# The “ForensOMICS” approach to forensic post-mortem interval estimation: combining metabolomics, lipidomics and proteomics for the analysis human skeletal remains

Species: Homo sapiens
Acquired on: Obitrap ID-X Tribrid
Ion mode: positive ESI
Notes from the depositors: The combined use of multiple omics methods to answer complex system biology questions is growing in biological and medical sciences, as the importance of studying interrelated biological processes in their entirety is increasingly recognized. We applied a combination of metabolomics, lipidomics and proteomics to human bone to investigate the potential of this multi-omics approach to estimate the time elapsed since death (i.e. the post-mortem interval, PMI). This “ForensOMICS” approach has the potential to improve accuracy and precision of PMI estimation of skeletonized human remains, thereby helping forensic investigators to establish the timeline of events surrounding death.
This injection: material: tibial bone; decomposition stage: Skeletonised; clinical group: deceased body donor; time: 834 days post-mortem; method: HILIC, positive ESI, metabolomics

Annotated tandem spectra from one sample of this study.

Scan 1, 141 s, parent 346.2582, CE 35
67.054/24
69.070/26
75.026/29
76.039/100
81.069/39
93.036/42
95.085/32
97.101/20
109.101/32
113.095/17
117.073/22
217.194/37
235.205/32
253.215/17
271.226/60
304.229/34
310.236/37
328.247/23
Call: Likely formula C18H35NO5 ([M+H]+, ion C18H36NO5+).
Fragment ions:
- m/z 67.054 C5H7+
- m/z 69.070 C5H9+
- m/z 76.039 C2H6NO2+
- m/z 81.069 C6H9+
- m/z 95.085 C7H11+
- m/z 97.101 C7H13+
- m/z 109.101 C8H13+
- m/z 113.095 C7H13O+
- m/z 217.194 C16H25+ (loss of C2H11NO5)
- m/z 235.205 C16H27O+ (loss of C2H9NO4)
- m/z 253.215 C16H29O2+ (loss of C2H7NO3)
- m/z 271.226 C16H31O3+ (loss of C2H5NO2)
- m/z 310.236 C18H32NO3+ (loss of 2 H2O)
- m/z 328.247 C18H34NO4+ (loss of H2O)

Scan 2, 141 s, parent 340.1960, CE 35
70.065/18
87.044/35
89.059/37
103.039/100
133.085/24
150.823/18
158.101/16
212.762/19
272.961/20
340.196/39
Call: The ion is C14H30NO8+.
Structure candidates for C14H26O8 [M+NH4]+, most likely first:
- 12% 1,4,7,10,13,16,19-heptaoxacyclohenicosan-2-one, O=C1COCCOCCOCCOCCOCCOCCO1
- 5% C=COCCOCCOCCOCCOCCOCC(=O)O
- 3% CC(C)(C)OC(=O)COCCOCCOCCOCC(=O)O
- 80% something else
Fragment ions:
- m/z 87.044 C4H7O2+
- m/z 89.059 C4H9O2+
- m/z 103.039 C4H7O3+
- m/z 133.085 C6H13O3+
- m/z 340.196 C14H30NO8+ (precursor)

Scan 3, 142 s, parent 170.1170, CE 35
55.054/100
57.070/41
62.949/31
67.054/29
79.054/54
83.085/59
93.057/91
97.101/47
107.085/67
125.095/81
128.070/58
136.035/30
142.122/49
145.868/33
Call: The ion is C9H16NO2+.
Fragment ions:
- m/z 55.054 C4H7+ (loss of C5H9NO2)
- m/z 57.070 C4H9+ (loss of C5H7NO2)
- m/z 67.054 C5H7+ (loss of C4H9NO2)
- m/z 79.054 C6H7+ (loss of C3H9NO2)
- m/z 83.085 C6H11+ (loss of C3H5NO2)
- m/z 93.057 C6H7N+•
- m/z 97.101 C7H13+ (loss of C2H3NO2)
- m/z 107.085 C8H11+ (loss of CH5NO2)
- m/z 125.095 C8H13O+ (loss of CH3NO)
- m/z 128.070 C6H10NO2+ (loss of C3H6)
- m/z 142.122 C8H16NO+ (loss of CO)

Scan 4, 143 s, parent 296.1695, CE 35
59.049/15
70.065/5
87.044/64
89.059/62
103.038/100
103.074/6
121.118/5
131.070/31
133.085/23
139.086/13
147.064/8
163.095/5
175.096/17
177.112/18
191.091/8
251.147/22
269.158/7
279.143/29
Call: The ion is C12H26NO7+.
Fragment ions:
- m/z 59.049 C3H7O+
- m/z 87.044 C4H7O2+
- m/z 89.059 C4H9O2+
- m/z 103.038 C4H7O3+ (loss of C8H19NO4)
- m/z 103.074 C5H11O2+ (loss of C7H15NO5)
- m/z 131.070 C6H11O3+ (loss of C6H15NO4)
- m/z 133.085 C6H13O3+ (loss of C6H13NO4)
- m/z 147.064 C6H11O4+ (loss of C6H15NO3)
- m/z 163.095 C7H15O4+ (loss of C5H11NO3)
- m/z 175.096 C8H15O4+ (loss of C4H11NO3)
- m/z 177.112 C8H17O4+ (loss of C4H9NO3)
- m/z 191.091 C8H15O5+ (loss of C4H11NO2)
- m/z 251.147 C11H23O6+ (loss of CH3NO)
- m/z 269.158 C11H25O7+ (loss of HCN)
- m/z 279.143 C12H23O7+ (loss of NH3)

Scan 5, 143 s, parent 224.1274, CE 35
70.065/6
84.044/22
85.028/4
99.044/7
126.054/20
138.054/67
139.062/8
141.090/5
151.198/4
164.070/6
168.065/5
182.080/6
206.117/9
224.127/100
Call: The ion is C12H18NO3+.
Fragment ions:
- m/z 70.065 C4H8N+ (loss of C8H10O3)
- m/z 84.044 C4H6NO+ (loss of C8H12O2)
- m/z 85.028 C4H5O2+ (loss of C8H13NO)
- m/z 99.044 C5H7O2+ (loss of C7H11NO)
- m/z 126.054 C6H8NO2+ (loss of C6H10O)
- m/z 138.054 C7H8NO2+ (loss of C5H10O)
- m/z 139.062 C7H9NO2+•
- m/z 141.090 C8H13O2+ (loss of C4H5NO)
- m/z 164.070 C9H10NO2+ (loss of C3H8O)
- m/z 168.065 C8H10NO3+ (loss of C4H8)
- m/z 182.080 C9H12NO3+ (loss of C3H6)
- m/z 206.117 C12H16NO2+ (loss of H2O)
- m/z 224.127 C12H18NO3+ (precursor)

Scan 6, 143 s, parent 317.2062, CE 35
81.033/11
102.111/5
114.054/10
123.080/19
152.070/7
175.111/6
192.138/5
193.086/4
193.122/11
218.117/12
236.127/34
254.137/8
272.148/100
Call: Ion formula probably C15H29N2O5+.
Fragment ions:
- m/z 81.033 C5H5O+
- m/z 114.054 C5H8NO2+
- m/z 123.080 C8H11O+ (loss of C7H18N2O4)
- m/z 152.070 C8H10NO2+ (loss of C7H19NO3)
- m/z 175.111 C12H15O+ (loss of C3H14N2O4)
- m/z 192.138 C12H18NO+ (loss of C3H11NO4)
- m/z 193.122 C12H17O2+ (loss of C3H12N2O3)
- m/z 218.117 C13H16NO2+ (loss of C2H13NO3)
- m/z 236.127 C13H18NO3+ (loss of C2H11NO2)
- m/z 254.137 C13H20NO4+ (loss of C2H9NO)
- m/z 272.148 C13H22NO5+ (loss of C2H7N)

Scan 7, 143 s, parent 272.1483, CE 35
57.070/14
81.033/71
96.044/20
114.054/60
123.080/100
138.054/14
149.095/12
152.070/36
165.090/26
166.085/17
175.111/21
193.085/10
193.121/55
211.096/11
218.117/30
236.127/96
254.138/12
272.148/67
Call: The ion is C13H22NO5+.
Fragment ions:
- m/z 57.070 C4H9+
- m/z 81.033 C5H5O+ (loss of C8H17NO4)
- m/z 96.044 C5H6NO+ (loss of C8H16O4)
- m/z 114.054 C5H8NO2+ (loss of C8H14O3)
- m/z 123.080 C8H11O+ (loss of C5H11NO4)
- m/z 138.054 C7H8NO2+ (loss of C6H14O3)
- m/z 149.095 C10H13O+ (loss of C3H9NO4)
- m/z 152.070 C8H10NO2+ (loss of C5H12O3)
- m/z 165.090 C10H13O2+ (loss of C3H9NO3)
- m/z 166.085 C9H12NO2+ (loss of C4H10O3)
- m/z 175.111 C12H15O+ (loss of CH7NO4)
- m/z 193.085 C11H13O3+ (loss of C2H9NO2)
- m/z 193.121 C12H17O2+ (loss of CH5NO3)
- m/z 211.096 C11H15O4+ (loss of C2H7NO)
- m/z 218.117 C13H16NO2+ (loss of 3 H2O)
- m/z 236.127 C13H18NO3+ (loss of 2 H2O)
- m/z 254.138 C13H20NO4+ (loss of H2O)
- m/z 272.148 C13H22NO5+ (precursor)

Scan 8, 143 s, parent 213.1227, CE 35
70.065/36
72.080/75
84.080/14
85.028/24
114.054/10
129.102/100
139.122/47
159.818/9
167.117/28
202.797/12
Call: The ion is C10H17N2O3+.
Fragment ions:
- m/z 70.065 C4H8N+ (loss of C6H9NO3)
- m/z 72.080 C4H10N+ (loss of C6H7NO3)
- m/z 84.080 C5H10N+ (loss of C5H7NO3)
- m/z 85.028 C4H5O2+ (loss of C6H12N2O)
- m/z 114.054 C5H8NO2+ (loss of C5H9NO)
- m/z 129.102 C6H13N2O+ (loss of C4H4O2)
- m/z 139.122 C8H15N2+ (loss of C2H2O3)
- m/z 167.117 C9H15N2O+ (loss of CH2O2)

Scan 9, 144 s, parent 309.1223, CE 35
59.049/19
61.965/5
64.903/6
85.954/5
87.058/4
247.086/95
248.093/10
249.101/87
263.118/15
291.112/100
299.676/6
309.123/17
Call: Likely formula C18H16N2O3 ([M+H]+, ion C18H17N2O3+).
Fragment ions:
- m/z 59.049 C3H7O+
- m/z 247.086 C16H11N2O+ (loss of C2H6O2)
- m/z 249.101 C16H13N2O+ (loss of C2H4O2)
- m/z 291.112 C18H15N2O2+ (loss of H2O)
- m/z 309.123 C18H17N2O3+ (precursor)

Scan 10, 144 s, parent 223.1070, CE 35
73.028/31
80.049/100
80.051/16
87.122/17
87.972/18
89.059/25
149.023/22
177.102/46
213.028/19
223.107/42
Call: The ion is C11H15N2O3+.
Structure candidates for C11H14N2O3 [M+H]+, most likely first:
- 30% 3-methyl-2-[(pyridin-3-yl)formamido]butanoic acid, CC(C)C(NC(=O)c1cccnc1)C(=O)O
- 70% something else
Fragment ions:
- m/z 73.028 C3H5O2+ (loss of C8H10N2O)
- m/z 80.049 C5H6N+ (loss of C6H9NO3)
- m/z 149.023 C8H5O3+ (loss of C3H10N2)
- m/z 177.102 C10H13N2O+ (loss of CH2O2)
- m/z 223.107 C11H15N2O3+ (precursor)

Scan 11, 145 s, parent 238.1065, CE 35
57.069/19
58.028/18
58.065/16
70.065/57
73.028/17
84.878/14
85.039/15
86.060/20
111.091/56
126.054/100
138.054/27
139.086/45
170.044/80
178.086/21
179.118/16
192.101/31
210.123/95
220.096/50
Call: The ion is C12H16NO4+.
Structure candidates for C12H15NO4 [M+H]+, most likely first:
- 35% Fruit rot toxin A, CCC(C)C(=O)C1OC12C(=O)C=C(C)N=C2O
- 65% something else
Fragment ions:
- m/z 57.069 C4H9+ (loss of C8H7NO4)
- m/z 58.028 C2H4NO+ (loss of C10H12O3)
- m/z 58.065 C3H8N+ (loss of C9H8O4)
- m/z 70.065 C4H8N+ (loss of C8H8O4)
- m/z 73.028 C3H5O2+ (loss of C9H11NO2)
- m/z 86.060 C4H8NO+ (loss of C8H8O3)
- m/z 126.054 C6H8NO2+ (loss of C6H8O2)
- m/z 138.054 C7H8NO2+ (loss of C5H8O2)
- m/z 170.044 C7H8NO4+ (loss of C5H8)
- m/z 178.086 C10H12NO2+ (loss of C2H4O2)
- m/z 192.101 C11H14NO2+ (loss of CH2O2)
- m/z 220.096 C12H14NO3+ (loss of H2O)

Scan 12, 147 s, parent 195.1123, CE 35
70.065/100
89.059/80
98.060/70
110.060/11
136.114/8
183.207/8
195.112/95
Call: The ion is C10H15N2O2+.
Fragment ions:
- m/z 70.065 C4H8N+ (loss of C6H7NO2)
- m/z 98.060 C5H8NO+ (loss of C5H7NO)
- m/z 110.060 C6H8NO+ (loss of C4H7NO)
- m/z 195.112 C10H15N2O2+ (precursor)
